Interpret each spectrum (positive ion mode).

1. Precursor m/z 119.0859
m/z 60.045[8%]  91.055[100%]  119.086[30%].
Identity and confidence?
Composition C9H11+; not identified further. Retention time: 1009 s.
Peak formulas, by exact mass: 91.055: C7H7+ loss of C2H4; 119.086: C9H11+ (precursor)

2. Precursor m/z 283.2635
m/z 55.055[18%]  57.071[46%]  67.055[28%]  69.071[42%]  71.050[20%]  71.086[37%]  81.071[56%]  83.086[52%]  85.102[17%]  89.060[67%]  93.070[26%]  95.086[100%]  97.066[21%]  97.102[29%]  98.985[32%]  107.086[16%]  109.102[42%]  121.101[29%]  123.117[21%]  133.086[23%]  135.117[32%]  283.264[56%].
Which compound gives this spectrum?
Ion C18H35O2+, likely [M+H]+ of C18H34O2; structure open. Retention time: 1024 s.
Peak formulas, by exact mass: 55.055: C4H7+; 57.071: C4H9+; 67.055: C5H7+; 69.071: C5H9+; 71.050: C4H7O+; 71.086: C5H11+; 81.071: C6H9+; 83.086: C6H11+; 85.102: C6H13+; 93.070: C7H9+; 95.086: C7H11+; 97.066: C6H9O+; 97.102: C7H13+; 107.086: C8H11+; 109.102: C8H13+; 121.101: C9H13+; 123.117: C9H15+; 135.117: C10H15+; 283.264: C18H35O2+ (precursor)

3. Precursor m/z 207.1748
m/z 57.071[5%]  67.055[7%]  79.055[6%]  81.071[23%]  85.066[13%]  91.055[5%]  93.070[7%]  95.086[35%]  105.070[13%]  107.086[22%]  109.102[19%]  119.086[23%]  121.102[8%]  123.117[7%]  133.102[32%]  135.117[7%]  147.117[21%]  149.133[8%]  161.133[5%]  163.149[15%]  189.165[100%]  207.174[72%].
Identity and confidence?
Composition C14H23O+; not identified further. Retention time: 1077 s.
Peak formulas, by exact mass: 57.071: C4H9+; 67.055: C5H7+; 79.055: C6H7+; 81.071: C6H9+; 85.066: C5H9O+; 91.055: C7H7+; 93.070: C7H9+; 95.086: C7H11+; 105.070: C8H9+; 107.086: C8H11+; 109.102: C8H13+ loss of C6H10O; 119.086: C9H11+ loss of C5H12O; 121.102: C9H13+ loss of C5H10O; 123.117: C9H15+ loss of C5H8O; 133.102: C10H13+ loss of C4H10O; 135.117: C10H15+ loss of C4H8O; 147.117: C11H15+ loss of C3H8O; 149.133: C11H17+ loss of C3H6O; 161.133: C12H17+ loss of C2H6O; 163.149: C12H19+ loss of C2H4O; 189.165: C14H21+ loss of H2O; 207.174: C14H23O+ (precursor)

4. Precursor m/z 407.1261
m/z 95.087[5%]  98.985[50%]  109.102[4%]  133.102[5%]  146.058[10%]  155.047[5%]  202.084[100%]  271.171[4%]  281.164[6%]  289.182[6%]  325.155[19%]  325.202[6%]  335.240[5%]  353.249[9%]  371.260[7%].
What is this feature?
Unassigned. Retention time: 1003 s.

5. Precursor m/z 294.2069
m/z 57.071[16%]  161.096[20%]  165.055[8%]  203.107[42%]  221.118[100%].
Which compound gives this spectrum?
Composition C17H28NO3+; not identified further. Class: Benzene and substituted derivatives. Retention time: 1050 s.
Peak formulas, by exact mass: 57.071: C4H9+; 161.096: C11H13O+; 165.055: C9H9O3+; 221.118: C13H17O3+ loss of C4H11N

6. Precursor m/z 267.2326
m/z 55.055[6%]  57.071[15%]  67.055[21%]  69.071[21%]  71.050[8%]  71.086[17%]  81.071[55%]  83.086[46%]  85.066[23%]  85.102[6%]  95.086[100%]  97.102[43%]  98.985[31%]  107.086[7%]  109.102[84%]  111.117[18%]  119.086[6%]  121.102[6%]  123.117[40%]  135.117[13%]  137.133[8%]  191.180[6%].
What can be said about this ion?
Composition C17H31O2+; not identified further. Retention time: 1061 s.
Peak formulas, by exact mass: 55.055: C4H7+; 57.071: C4H9+; 67.055: C5H7+; 69.071: C5H9+; 71.050: C4H7O+; 71.086: C5H11+; 81.071: C6H9+; 83.086: C6H11+; 85.066: C5H9O+; 85.102: C6H13+; 95.086: C7H11+; 97.102: C7H13+; 107.086: C8H11+; 109.102: C8H13+; 111.117: C8H15+; 119.086: C9H11+; 121.102: C9H13+; 123.117: C9H15+; 135.117: C10H15+; 137.133: C10H17+; 191.180: C14H23+ loss of C3H8O2

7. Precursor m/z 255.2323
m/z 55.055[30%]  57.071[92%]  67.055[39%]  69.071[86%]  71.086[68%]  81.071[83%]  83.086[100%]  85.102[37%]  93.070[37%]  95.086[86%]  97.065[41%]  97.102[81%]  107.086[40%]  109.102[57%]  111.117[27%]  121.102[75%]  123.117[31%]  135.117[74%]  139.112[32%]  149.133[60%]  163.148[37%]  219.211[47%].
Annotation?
Composition C16H31O2+; not identified further. Class: Fatty Acyls. Retention time: 1026 s.
Peak formulas, by exact mass: 55.055: C4H7+; 57.071: C4H9+; 67.055: C5H7+; 69.071: C5H9+; 71.086: C5H11+; 81.071: C6H9+; 83.086: C6H11+; 85.102: C6H13+; 93.070: C7H9+; 95.086: C7H11+; 97.065: C6H9O+; 97.102: C7H13+; 107.086: C8H11+; 109.102: C8H13+; 111.117: C8H15+; 121.102: C9H13+; 123.117: C9H15+; 135.117: C10H15+; 139.112: C9H15O+; 219.211: C16H27+ loss of 2 H2O

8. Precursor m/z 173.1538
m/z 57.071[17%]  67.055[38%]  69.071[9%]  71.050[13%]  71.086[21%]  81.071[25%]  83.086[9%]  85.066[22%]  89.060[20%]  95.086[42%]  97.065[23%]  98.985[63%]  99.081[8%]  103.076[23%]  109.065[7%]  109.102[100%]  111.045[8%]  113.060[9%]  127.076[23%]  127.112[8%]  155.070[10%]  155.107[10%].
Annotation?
Ion C10H21O2+, likely [M+H]+ of C10H20O2; structure open. Retention time: 996 s.
Peak formulas, by exact mass: 57.071: C4H9+; 67.055: C5H7+; 69.071: C5H9+; 71.050: C4H7O+; 71.086: C5H11+; 81.071: C6H9+ loss of C4H12O2; 83.086: C6H11+ loss of C4H10O2; 85.066: C5H9O+ loss of C5H12O; 95.086: C7H11+ loss of C3H10O2; 99.081: C6H11O+ loss of C4H10O; 103.076: C5H11O2+ loss of C5H10; 109.102: C8H13+ loss of C2H8O2; 127.112: C8H15O+ loss of C2H6O

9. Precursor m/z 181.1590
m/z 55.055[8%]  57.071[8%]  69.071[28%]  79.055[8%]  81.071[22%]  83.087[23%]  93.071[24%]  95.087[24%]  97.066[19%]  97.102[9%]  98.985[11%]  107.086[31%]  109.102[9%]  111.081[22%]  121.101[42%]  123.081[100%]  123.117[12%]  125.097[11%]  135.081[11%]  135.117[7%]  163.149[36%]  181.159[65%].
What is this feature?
Composition C12H21O+; not identified further. Retention time: 1014 s.
Peak formulas, by exact mass: 55.055: C4H7+; 57.071: C4H9+; 69.071: C5H9+; 79.055: C6H7+; 81.071: C6H9+; 83.087: C6H11+ loss of C6H10O; 93.071: C7H9+ loss of C5H12O; 95.087: C7H11+ loss of C5H10O; 97.066: C6H9O+ loss of C6H12; 97.102: C7H13+ loss of C5H8O; 107.086: C8H11+ loss of C4H10O; 109.102: C8H13+ loss of C4H8O; 111.081: C7H11O+ loss of C5H10; 121.101: C9H13+ loss of C3H8O; 123.081: C8H11O+ loss of C4H10; 123.117: C9H15+ loss of C3H6O; 125.097: C8H13O+ loss of C4H8; 135.117: C10H15+ loss of C2H6O; 163.149: C12H19+ loss of H2O; 181.159: C12H21O+ (precursor)

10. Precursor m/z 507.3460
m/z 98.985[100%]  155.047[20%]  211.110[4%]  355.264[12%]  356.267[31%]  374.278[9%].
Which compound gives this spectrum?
Unknown. Retention time: 1014 s.

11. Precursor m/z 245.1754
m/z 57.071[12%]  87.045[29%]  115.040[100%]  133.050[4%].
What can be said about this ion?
Ion C13H25O4+, likely [M+H]+ of C13H24O4; structure open. Retention time: 1046 s.
Peak formulas, by exact mass: 57.071: C4H9+; 87.045: C4H7O2+; 115.040: C5H7O3+; 133.050: C5H9O4+

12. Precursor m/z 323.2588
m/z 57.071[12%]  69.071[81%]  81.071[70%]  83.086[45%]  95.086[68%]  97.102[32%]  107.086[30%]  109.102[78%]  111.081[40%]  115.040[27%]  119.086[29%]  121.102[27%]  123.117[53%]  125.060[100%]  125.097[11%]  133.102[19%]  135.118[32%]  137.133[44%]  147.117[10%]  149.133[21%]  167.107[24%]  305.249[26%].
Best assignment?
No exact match. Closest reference: FA 18:1 ([M+H-H2O]+ 265.2526), shifted by +58.0055 (+C2H2O2). Ion formula C20H35O3+. The link is tentative. Retention time: 1055 s.
Peak formulas, by exact mass: 57.071: C4H9+; 69.071: C5H9+; 81.071: C6H9+; 83.086: C6H11+; 95.086: C7H11+; 97.102: C7H13+; 107.086: C8H11+; 109.102: C8H13+; 111.081: C7H11O+; 115.040: C5H7O3+; 121.102: C9H13+; 123.117: C9H15+; 125.060: C7H9O2+; 125.097: C8H13O+; 135.118: C10H15+; 137.133: C10H17+; 149.133: C11H17+; 167.107: C10H15O2+; 305.249: C20H33O2+ loss of H2O

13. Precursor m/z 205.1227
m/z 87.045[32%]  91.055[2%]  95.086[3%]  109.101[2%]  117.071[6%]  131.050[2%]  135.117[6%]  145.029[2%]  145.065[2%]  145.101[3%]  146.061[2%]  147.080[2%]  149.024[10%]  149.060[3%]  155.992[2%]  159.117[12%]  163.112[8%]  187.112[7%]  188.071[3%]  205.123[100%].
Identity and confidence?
Composition C13H17O2+; not identified further. Retention time: 981 s.
Peak formulas, by exact mass: 87.045: C4H7O2+; 91.055: C7H7+; 95.086: C7H11+; 109.101: C8H13+ loss of C5H4O2; 117.071: C9H9+ loss of C4H8O2; 131.050: C9H7O+ loss of C4H10O; 135.117: C10H15+ loss of C3H2O2; 145.065: C10H9O+ loss of C3H8O; 145.101: C11H13+ loss of C2H4O2; 149.060: C9H9O2+ loss of C4H8; 159.117: C12H15+ loss of CH2O2; 163.112: C11H15O+ loss of C2H2O; 187.112: C13H15O+ loss of H2O; 205.123: C13H17O2+ (precursor)

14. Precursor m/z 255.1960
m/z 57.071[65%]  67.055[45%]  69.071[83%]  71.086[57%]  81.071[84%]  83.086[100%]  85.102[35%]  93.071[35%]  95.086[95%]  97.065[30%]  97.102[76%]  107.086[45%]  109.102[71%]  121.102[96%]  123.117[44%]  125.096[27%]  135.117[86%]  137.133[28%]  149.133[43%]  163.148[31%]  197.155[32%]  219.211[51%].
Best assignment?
Composition C15H27O3+; not identified further. Retention time: 1009 s.
Peak formulas, by exact mass: 57.071: C4H9+; 67.055: C5H7+; 69.071: C5H9+; 71.086: C5H11+; 81.071: C6H9+; 83.086: C6H11+; 85.102: C6H13+; 93.071: C7H9+; 95.086: C7H11+; 97.065: C6H9O+; 97.102: C7H13+; 107.086: C8H11+; 109.102: C8H13+; 121.102: C9H13+; 123.117: C9H15+; 125.096: C8H13O+; 135.117: C10H15+; 137.133: C10H17+; 149.133: C11H17+; 163.148: C12H19+ loss of C3H8O3; 197.155: C12H21O2+ loss of C3H6O

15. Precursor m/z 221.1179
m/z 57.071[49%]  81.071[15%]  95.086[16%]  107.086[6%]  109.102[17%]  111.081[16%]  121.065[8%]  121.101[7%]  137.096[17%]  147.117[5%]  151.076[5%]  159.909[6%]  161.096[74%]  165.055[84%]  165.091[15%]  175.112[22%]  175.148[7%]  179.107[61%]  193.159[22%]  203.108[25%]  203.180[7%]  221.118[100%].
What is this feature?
Composition C13H17O3+; not identified further. Retention time: 1050 s.
Peak formulas, by exact mass: 57.071: C4H9+; 81.071: C6H9+; 95.086: C7H11+; 107.086: C8H11+; 109.102: C8H13+; 111.081: C7H11O+; 121.065: C8H9O+; 121.101: C9H13+; 137.096: C9H13O+ loss of C4H4O2; 147.117: C11H15+ loss of C2H2O3; 151.076: C9H11O2+ loss of C4H6O; 161.096: C11H13O+ loss of C2H4O2; 165.055: C9H9O3+ loss of C4H8; 165.091: C10H13O2+ loss of C3H4O; 175.112: C12H15O+ loss of CH2O2; 179.107: C11H15O2+ loss of C2H2O; 203.108: C13H15O2+ loss of H2O; 221.118: C13H17O3+ (precursor)

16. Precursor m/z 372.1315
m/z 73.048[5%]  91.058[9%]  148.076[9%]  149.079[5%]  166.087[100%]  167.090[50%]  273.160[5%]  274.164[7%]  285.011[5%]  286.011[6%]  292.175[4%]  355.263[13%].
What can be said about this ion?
Unknown. Retention time: 983 s.

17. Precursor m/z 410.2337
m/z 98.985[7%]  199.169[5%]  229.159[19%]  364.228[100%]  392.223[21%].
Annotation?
Ion C25H32NO4+, likely [M+H]+ of C25H31NO4; structure open. Retention time: 1003 s.
Peak formulas, by exact mass: 199.169: C12H23O2+; 229.159: C16H21O+; 364.228: C24H30NO2+ loss of CH2O2; 392.223: C25H30NO3+ loss of H2O

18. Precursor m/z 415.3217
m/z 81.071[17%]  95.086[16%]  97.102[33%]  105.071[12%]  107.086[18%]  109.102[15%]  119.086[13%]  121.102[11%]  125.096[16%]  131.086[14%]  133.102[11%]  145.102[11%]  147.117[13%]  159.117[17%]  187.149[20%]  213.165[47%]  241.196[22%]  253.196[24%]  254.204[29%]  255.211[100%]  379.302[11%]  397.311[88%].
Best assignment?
Composition C27H43O3+; not identified further. Class: Steroids and steroid derivatives. Retention time: 988 s.
Peak formulas, by exact mass: 81.071: C6H9+; 95.086: C7H11+; 97.102: C7H13+; 105.071: C8H9+; 107.086: C8H11+; 109.102: C8H13+; 119.086: C9H11+; 121.102: C9H13+; 125.096: C8H13O+; 131.086: C10H11+; 133.102: C10H13+; 145.102: C11H13+; 147.117: C11H15+; 159.117: C12H15+; 187.149: C14H19+; 213.165: C16H21+; 241.196: C18H25+; 253.196: C19H25+; 254.204: C19H26+•; 255.211: C19H27+; 379.302: C27H39O+ loss of 2 H2O; 397.311: C27H41O2+ loss of H2O

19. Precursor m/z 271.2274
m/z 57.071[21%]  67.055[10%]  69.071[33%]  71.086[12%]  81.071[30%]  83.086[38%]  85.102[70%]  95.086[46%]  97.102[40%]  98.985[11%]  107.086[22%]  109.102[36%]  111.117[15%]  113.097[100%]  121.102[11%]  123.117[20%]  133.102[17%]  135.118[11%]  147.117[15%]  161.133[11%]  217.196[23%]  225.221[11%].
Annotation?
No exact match. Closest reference: FA 18:2;O ([M+H]+ 297.2424), shifted by -26.0157 (-C2H2). Formula C16H30O3, [M+H]+. Treat the relationship as a lead only. Retention time: 1050 s.
Peak formulas, by exact mass: 57.071: C4H9+; 67.055: C5H7+; 69.071: C5H9+; 71.086: C5H11+; 81.071: C6H9+; 83.086: C6H11+; 85.102: C6H13+; 95.086: C7H11+; 97.102: C7H13+; 107.086: C8H11+; 109.102: C8H13+; 111.117: C8H15+; 113.097: C7H13O+; 121.102: C9H13+; 123.117: C9H15+; 133.102: C10H13+; 135.118: C10H15+; 147.117: C11H15+; 217.196: C16H25+ loss of 3 H2O

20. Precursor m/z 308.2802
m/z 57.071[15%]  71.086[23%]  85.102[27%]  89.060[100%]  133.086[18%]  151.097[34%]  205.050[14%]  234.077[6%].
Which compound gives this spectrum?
Ion C16H38NO4+, likely [M+NH4]+ of C16H34O4; structure open. Class: Organooxygen compounds. Retention time: 1051 s.
Peak formulas, by exact mass: 57.071: C4H9+; 71.086: C5H11+; 85.102: C6H13+; 151.097: C6H15O4+
Structure candidates for C16H34O4 [M+NH4]+, most likely first: 2-[2-(2-decoxyethoxy)ethoxy]ethanol, CCCCCCCCCCOCCOCCOCCO (0.49); 2-[2-[2-(8-methylnonoxy)ethoxy]ethoxy]ethanol, CC(C)CCCCCCCOCCOCCOCCO (0.14); 2-[2-[2-(3-methylnonoxy)ethoxy]ethoxy]ethanol, CCCCCCC(C)CCOCCOCCOCCO (0.06); 2-[2-[2-(7-methylnonoxy)ethoxy]ethoxy]ethanol, CCC(C)CCCCCCOCCOCCOCCO (0.04); none of these (0.27)

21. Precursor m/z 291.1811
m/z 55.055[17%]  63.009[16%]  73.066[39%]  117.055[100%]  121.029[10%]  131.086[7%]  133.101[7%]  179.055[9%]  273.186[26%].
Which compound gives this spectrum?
Ion C14H27O6+, likely [M+H]+ of C14H26O6; structure open. Retention time: 1041 s.
Peak formulas, by exact mass: 55.055: C4H7+; 63.009: CH3O3+; 73.066: C4H9O+; 117.055: C5H9O3+; 121.029: C7H5O2+; 131.086: C10H11+; 133.101: C10H13+; 179.055: C6H11O6+
Structure candidates for C14H26O6 [M+H]+, most likely first: CC(OC(=O)OC(C)(C)C)C(C)OC(=O)OC(C)(C)C (0.08); CC(C)COC(=O)OC(C)C(C)OC(=O)OCC(C)C (0.04); butan-2-yl 3-butan-2-yloxycarbonyloxybutan-2-yl carbonate, CCC(C)OC(=O)OC(C)C(C)OC(=O)OC(C)CC (0.04); none of these (0.84)

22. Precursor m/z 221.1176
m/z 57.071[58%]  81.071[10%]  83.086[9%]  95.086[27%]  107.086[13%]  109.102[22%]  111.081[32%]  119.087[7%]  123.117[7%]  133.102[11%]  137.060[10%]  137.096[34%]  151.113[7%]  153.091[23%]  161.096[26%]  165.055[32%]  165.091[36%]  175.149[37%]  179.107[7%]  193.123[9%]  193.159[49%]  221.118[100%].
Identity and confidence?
Composition C13H17O3+; not identified further. Retention time: 1023 s.
Peak formulas, by exact mass: 57.071: C4H9+; 81.071: C6H9+; 83.086: C6H11+; 95.086: C7H11+; 107.086: C8H11+; 109.102: C8H13+; 111.081: C7H11O+; 119.087: C9H11+; 123.117: C9H15+ loss of C4H2O3; 133.102: C10H13+ loss of C3H4O3; 137.060: C8H9O2+ loss of C5H8O; 137.096: C9H13O+ loss of C4H4O2; 151.113: C10H15O+ loss of C3H2O2; 153.091: C9H13O2+ loss of C4H4O; 161.096: C11H13O+ loss of C2H4O2; 165.055: C9H9O3+ loss of C4H8; 165.091: C10H13O2+ loss of C3H4O; 179.107: C11H15O2+ loss of C2H2O; 193.123: C12H17O2+ loss of CO; 221.118: C13H17O3+ (precursor)

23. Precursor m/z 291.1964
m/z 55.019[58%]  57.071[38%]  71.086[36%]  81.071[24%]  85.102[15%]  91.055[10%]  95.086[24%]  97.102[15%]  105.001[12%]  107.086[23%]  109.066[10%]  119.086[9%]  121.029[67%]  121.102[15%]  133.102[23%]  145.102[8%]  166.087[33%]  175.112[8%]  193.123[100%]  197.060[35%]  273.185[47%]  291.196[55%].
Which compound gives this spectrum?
Composition C18H27O3+; not identified further. Retention time: 1015 s.
Peak formulas, by exact mass: 55.019: C3H3O+; 57.071: C4H9+; 71.086: C5H11+; 81.071: C6H9+; 85.102: C6H13+; 91.055: C7H7+; 95.086: C7H11+; 97.102: C7H13+; 107.086: C8H11+; 109.066: C7H9O+; 119.086: C9H11+; 121.029: C7H5O2+; 121.102: C9H13+; 133.102: C10H13+; 145.102: C11H13+; 175.112: C12H15O+; 193.123: C12H17O2+ loss of C6H10O; 273.185: C18H25O2+ loss of H2O; 291.196: C18H27O3+ (precursor)

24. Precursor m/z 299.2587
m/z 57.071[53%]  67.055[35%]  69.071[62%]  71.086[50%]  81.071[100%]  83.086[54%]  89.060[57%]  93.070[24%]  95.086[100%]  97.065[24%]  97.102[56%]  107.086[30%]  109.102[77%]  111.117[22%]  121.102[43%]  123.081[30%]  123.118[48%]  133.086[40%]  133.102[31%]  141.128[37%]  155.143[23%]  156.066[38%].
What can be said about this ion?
Composition C18H35O3+; not identified further. Retention time: 985 s.
Peak formulas, by exact mass: 57.071: C4H9+; 67.055: C5H7+; 69.071: C5H9+; 71.086: C5H11+; 81.071: C6H9+; 83.086: C6H11+; 93.070: C7H9+; 95.086: C7H11+; 97.065: C6H9O+; 97.102: C7H13+; 107.086: C8H11+; 109.102: C8H13+; 111.117: C8H15+; 121.102: C9H13+; 123.081: C8H11O+; 123.118: C9H15+; 133.102: C10H13+; 141.128: C9H17O+; 155.143: C10H19O+

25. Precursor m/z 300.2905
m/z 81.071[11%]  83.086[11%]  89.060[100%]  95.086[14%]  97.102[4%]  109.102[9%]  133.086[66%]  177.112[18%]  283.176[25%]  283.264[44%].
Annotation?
Composition C18H38NO2+; not identified further. Retention time: 1077 s.
Peak formulas, by exact mass: 81.071: C6H9+; 83.086: C6H11+; 95.086: C7H11+; 97.102: C7H13+; 109.102: C8H13+; 283.264: C18H35O2+ loss of NH3

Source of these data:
Species: Mus musculus
Mass spectrometer: Q-Exactive
Study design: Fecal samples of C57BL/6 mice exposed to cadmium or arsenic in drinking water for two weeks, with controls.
Method: nanoLC Q-Exactive positive DDA
Medium: drinking water
Strain: C57BL/6
Material: feces
Time: 2 weeks exposure
Project: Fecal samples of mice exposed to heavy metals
